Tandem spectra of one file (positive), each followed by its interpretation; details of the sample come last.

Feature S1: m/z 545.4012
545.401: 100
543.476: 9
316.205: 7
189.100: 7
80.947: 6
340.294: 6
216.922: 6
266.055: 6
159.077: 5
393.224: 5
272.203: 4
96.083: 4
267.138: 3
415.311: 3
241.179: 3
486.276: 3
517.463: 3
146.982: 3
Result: No annotation. Elutes at 1151 s.

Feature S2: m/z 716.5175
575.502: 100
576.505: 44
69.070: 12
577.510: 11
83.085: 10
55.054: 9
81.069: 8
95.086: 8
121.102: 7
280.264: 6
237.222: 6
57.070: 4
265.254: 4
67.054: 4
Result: Level 3: C39H74NO8P | [M+H]+ | PE 34:2 or isomer. Elutes at 1151 s.
Fragment ions: 95.086 C7H11+; 121.102 C9H13+; 237.222 C16H29O+; 265.254 C18H33O+; 280.264 C18H34NO+; 575.502 C37H67O4+

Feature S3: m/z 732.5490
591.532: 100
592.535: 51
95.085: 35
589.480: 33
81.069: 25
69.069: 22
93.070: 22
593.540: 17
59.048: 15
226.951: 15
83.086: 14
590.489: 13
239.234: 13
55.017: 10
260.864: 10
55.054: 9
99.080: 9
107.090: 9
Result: Lipid: PE 35:1 (C40H78NO8P, [M+H]+). Elutes at 1153 s.
Fragment ions: 55.054 C4H7+; 69.069 C5H9+; 83.086 C6H11+; 93.070 C7H9+; 95.085 C7H11+; 99.080 C6H11O+; 589.480 C37H65O5+; 590.489 C33H69NO5P+; 591.532 C38H71O4+

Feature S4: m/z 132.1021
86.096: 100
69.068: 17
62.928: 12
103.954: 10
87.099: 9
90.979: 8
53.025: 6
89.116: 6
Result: C6H14NO2+; most likely C6H13NO2 as [M+H]+. No structure assigned. Elutes at 1155 s.
Fragment ions: 86.096 C5H12N+ (loss of CH2O2)
Structure candidates for C6H13NO2 [M+H]+, most likely first: Leucine, CC(C)CC(N)C(=O)O: 19%; Isoleucine, CCC(C)C(N)C(=O)O: 13%; not listed: 68%

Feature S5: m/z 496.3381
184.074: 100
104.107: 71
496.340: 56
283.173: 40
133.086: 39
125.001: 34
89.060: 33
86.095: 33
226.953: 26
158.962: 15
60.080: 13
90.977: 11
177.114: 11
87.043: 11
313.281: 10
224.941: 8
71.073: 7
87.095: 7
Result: Lipid: LPC 16:0 (C24H50NO7P, [M+H]+). The spectrum gives chain length, not branching or attachment site. Elutes at 1156 s.
Fragment ions: 60.080 C3H10N+; 104.107 C5H14NO+; 496.340 C24H51NO7P+ (precursor)

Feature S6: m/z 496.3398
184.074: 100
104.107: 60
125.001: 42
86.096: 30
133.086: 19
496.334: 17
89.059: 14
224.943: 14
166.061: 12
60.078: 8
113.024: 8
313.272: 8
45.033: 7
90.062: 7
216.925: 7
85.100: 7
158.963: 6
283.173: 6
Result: Level 3: LPC 16:0 | C24H50NO7P | [M+H]+. Elutes at 1157 s.
Fragment ions: 45.033 C2H5O+; 86.096 C5H12N+; 104.107 C5H14NO+; 113.024 C5H5O3+; 125.001 C2H6O4P+; 184.074 C5H15NO4P+; 313.272 C19H37O3+

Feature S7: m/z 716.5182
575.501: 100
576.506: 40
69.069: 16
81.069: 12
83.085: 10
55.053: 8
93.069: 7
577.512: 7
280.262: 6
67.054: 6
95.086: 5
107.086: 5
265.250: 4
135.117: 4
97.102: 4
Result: Fragments are those of a phosphatidylethanolamine. Mass fits PE 34:2, C39H74NO8P, as [M+H]+. Elutes at 1163 s.
Fragment ions: 55.053 C4H7+; 67.054 C5H7+; 69.069 C5H9+; 81.069 C6H9+; 83.085 C6H11+; 93.069 C7H9+; 95.086 C7H11+; 107.086 C8H11+; 575.501 C37H67O4+

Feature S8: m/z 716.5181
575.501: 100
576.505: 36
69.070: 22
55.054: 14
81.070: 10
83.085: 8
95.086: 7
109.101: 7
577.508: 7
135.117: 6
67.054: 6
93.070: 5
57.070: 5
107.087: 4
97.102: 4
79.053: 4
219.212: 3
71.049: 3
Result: Lipid: PE 34:2 (C39H74NO8P, [M+H]+). Elutes at 1164 s.
Fragment ions: 55.054 C4H7+; 57.070 C4H9+; 67.054 C5H7+; 69.070 C5H9+; 81.070 C6H9+; 83.085 C6H11+; 93.070 C7H9+; 95.086 C7H11+; 97.102 C7H13+; 109.101 C8H13+; 135.117 C10H15+; 575.501 C37H67O4+

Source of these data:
Organism or sample type: Pseudomonas aeruginosa
Mass spectrometer: timsTOF Pro
Preparation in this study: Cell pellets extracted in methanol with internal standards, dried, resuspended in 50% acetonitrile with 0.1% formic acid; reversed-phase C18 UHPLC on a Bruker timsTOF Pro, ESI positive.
Time: grown to OD600 about 2
Method: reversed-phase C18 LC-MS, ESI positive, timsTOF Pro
Extract: methanol
Medium: LB medium
Strain: isolate ZG316717
Material: bacterial cell pellet
Project: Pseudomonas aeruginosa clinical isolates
